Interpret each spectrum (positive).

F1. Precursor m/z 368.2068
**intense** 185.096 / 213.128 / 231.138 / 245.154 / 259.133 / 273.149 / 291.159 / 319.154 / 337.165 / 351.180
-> Ion C19H30NO6+, likely [M+NH4]+ of C19H26O6; structure open. Estimated probability 0.99. tR 583 s.
Peak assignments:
- 185.096 C13H13O+ (C6H17NO5 lost)
- 231.138 C15H19O2+ (C4H11NO4 lost)
- 245.154 C16H21O2+ (C3H9NO4 lost)
- 259.133 C16H19O3+ (C3H11NO3 lost)
- 273.149 C17H21O3+ (C2H9NO3 lost)
- 291.159 C17H23O4+ (C2H7NO2 lost)
- 319.154 C18H23O5+ (CH7NO lost)
- 337.165 C18H25O6+ (CH5N lost)
- 351.180 C19H27O6+ (NH3 lost)

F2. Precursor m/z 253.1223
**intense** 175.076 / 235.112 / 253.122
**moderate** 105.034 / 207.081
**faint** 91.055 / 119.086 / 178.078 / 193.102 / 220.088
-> Ion formula C17H17O2+; adduct and structure open. Estimated probability 1.00. tR 586 s.
Peak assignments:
- 105.034 C7H5O+ (C10H12O lost)
- 175.076 C11H11O2+ (C6H6 lost)
- 207.081 C15H11O+ (C2H6O lost)
- 235.112 C17H15O+ (H2O lost)
- 253.122 C17H17O2+ (precursor)

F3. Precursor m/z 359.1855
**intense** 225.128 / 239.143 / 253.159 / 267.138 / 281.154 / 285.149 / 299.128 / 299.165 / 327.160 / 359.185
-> Ion formula C21H27O5+; adduct and structure open. Estimated probability 1.00. tR 576 s.
Peak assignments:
- 225.128 C16H17O+ (C5H10O4 lost)
- 239.143 C17H19O+ (C4H8O4 lost)
- 253.159 C18H21O+ (C3H6O4 lost)
- 267.138 C18H19O2+ (C3H8O3 lost)
- 281.154 C19H21O2+ (C2H6O3 lost)
- 285.149 C18H21O3+ (C3H6O2 lost)
- 299.128 C18H19O4+ (C3H8O lost)
- 299.165 C19H23O3+ (C2H4O2 lost)
- 327.160 C20H23O4+ (CH4O lost)
- 359.185 C21H27O5+ (precursor)

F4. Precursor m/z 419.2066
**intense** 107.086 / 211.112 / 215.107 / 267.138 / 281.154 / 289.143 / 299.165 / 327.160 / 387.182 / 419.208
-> Ion formula C23H31O7+; adduct and structure open. Estimated probability 1.00. tR 586 s.
Peak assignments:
- 107.086 C8H11+
- 211.112 C15H15O+
- 215.107 C14H15O2+
- 267.138 C18H19O2+ (C5H12O5 lost)
- 281.154 C19H21O2+ (C4H10O5 lost)
- 299.165 C19H23O3+ (C4H8O4 lost)
- 327.160 C20H23O4+ (C3H8O3 lost)
- 387.182 C22H27O6+ (CH4O lost)
- 419.208 C23H31O7+ (precursor)

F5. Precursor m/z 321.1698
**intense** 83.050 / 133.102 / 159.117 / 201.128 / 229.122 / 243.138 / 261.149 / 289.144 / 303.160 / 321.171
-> Ion C18H25O5+, likely [M+H]+ of C18H24O5; structure open. Estimated probability 0.85. tR 577 s.
Peak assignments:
- 83.050 C5H7O+
- 133.102 C10H13+ (C8H12O5 lost)
- 159.117 C12H15+ (C6H10O5 lost)
- 201.128 C14H17O+ (C4H8O4 lost)
- 229.122 C15H17O2+ (C3H8O3 lost)
- 243.138 C16H19O2+ (C2H6O3 lost)
- 261.149 C16H21O3+ (C2H4O2 lost)
- 289.144 C17H21O4+ (CH4O lost)
- 303.160 C18H23O4+ (H2O lost)
- 321.171 C18H25O5+ (precursor)

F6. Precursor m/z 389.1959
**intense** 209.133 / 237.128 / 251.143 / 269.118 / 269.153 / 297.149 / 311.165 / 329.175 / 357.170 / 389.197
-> Ion formula C22H29O6+; adduct and structure open. Estimated probability 1.00. tR 579 s.
Peak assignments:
- 209.133 C16H17+ (C6H12O6 lost)
- 237.128 C17H17O+ (C5H12O5 lost)
- 251.143 C18H19O+ (C4H10O5 lost)
- 269.118 C17H17O3+ (C5H12O3 lost)
- 269.153 C18H21O2+ (C4H8O4 lost)
- 297.149 C19H21O3+ (C3H8O3 lost)
- 311.165 C20H23O3+ (C2H6O3 lost)
- 329.175 C20H25O4+ (C2H4O2 lost)
- 357.170 C21H25O5+ (CH4O lost)
- 389.197 C22H29O6+ (precursor)

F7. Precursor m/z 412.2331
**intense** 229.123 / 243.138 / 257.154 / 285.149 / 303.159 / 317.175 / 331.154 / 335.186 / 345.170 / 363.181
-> Ion C21H34NO7+, likely [M+NH4]+ of C21H30O7; structure open. Estimated probability 0.97. tR 584 s.
Peak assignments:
- 285.149 C18H21O3+ (C3H13NO4 lost)
- 303.159 C18H23O4+ (C3H11NO3 lost)
- 317.175 C19H25O4+ (C2H9NO3 lost)
- 331.154 C19H23O5+ (C2H11NO2 lost)
- 335.186 C19H27O5+ (C2H7NO2 lost)
- 345.170 C20H25O5+ (CH9NO2 lost)
- 363.181 C20H27O6+ (CH7NO lost)

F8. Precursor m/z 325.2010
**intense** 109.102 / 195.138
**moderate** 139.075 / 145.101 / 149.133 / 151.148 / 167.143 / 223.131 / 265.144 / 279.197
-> Tentative composition C18H29O5+. Estimated probability 0.84. tR 589 s.
Peak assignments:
- 109.102 C8H13+
- 139.075 C8H11O2+ (C10H18O3 lost)
- 145.101 C11H13+ (C7H16O5 lost)
- 149.133 C11H17+ (C7H12O5 lost)
- 151.148 C11H19+ (C7H10O5 lost)
- 167.143 C11H19O+ (C7H10O4 lost)
- 195.138 C12H19O2+ (C6H10O3 lost)
- 265.144 C15H21O4+ (C3H8O lost)
- 279.197 C17H27O3+ (CH2O2 lost)

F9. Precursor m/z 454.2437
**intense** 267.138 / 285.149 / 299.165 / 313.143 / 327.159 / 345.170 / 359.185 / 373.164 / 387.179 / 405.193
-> Ion C23H36NO8+, likely [M+NH4]+ of C23H32O8; structure open. Estimated probability 0.98. tR 580 s.
Peak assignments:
- 327.159 C20H23O4+ (C3H13NO4 lost)
- 345.170 C20H25O5+ (C3H11NO3 lost)
- 359.185 C21H27O5+ (C2H9NO3 lost)
- 405.193 C22H29O7+ (CH7NO lost)

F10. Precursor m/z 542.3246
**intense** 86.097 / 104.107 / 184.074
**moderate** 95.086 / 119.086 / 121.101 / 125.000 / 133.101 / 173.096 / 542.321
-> Fragments are those of a lysophosphatidylcholine. Mass fits LPC 20:5, C28H48NO7P, as [M+H]+. tR 587 s.
Peak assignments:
- 86.097 C5H12N+
- 95.086 C7H11+
- 104.107 C5H14NO+
- 119.086 C9H11+
- 121.101 C9H13+
- 125.000 C2H6O4P+
- 133.101 C10H13+
- 173.096 C12H13O+
- 184.074 C5H15NO4P+
- 542.321 C28H49NO7P+ (precursor)

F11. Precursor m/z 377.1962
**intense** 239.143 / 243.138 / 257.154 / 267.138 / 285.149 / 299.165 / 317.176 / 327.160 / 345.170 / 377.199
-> Ion formula C21H29O6+; adduct and structure open. Estimated probability 1.00. tR 580 s.
Peak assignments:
- 239.143 C17H19O+ (C4H10O5 lost)
- 243.138 C16H19O2+ (C5H10O4 lost)
- 257.154 C17H21O2+ (C4H8O4 lost)
- 267.138 C18H19O2+ (C3H10O4 lost)
- 285.149 C18H21O3+ (C3H8O3 lost)
- 299.165 C19H23O3+ (C2H6O3 lost)
- 317.176 C19H25O4+ (C2H4O2 lost)
- 327.160 C20H23O4+ (CH6O2 lost)
- 345.170 C20H25O5+ (CH4O lost)
- 377.199 C21H29O6+ (precursor)

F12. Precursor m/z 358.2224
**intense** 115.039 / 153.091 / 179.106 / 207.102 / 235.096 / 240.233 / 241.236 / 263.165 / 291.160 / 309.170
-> Ion formula C18H32NO6+; adduct and structure open. Estimated probability 0.98. tR 583 s.
Peak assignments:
- 115.039 C5H7O3+
- 153.091 C9H13O2+
- 240.233 C15H30NO+ (C3H2O5 lost)
- 263.165 C16H23O3+ (C2H9NO3 lost)
- 291.160 C17H23O4+ (CH9NO2 lost)
- 309.170 C17H25O5+ (CH7NO lost)

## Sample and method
Source given for the study: environmental samples
Instrument: Q Exactive
Preparation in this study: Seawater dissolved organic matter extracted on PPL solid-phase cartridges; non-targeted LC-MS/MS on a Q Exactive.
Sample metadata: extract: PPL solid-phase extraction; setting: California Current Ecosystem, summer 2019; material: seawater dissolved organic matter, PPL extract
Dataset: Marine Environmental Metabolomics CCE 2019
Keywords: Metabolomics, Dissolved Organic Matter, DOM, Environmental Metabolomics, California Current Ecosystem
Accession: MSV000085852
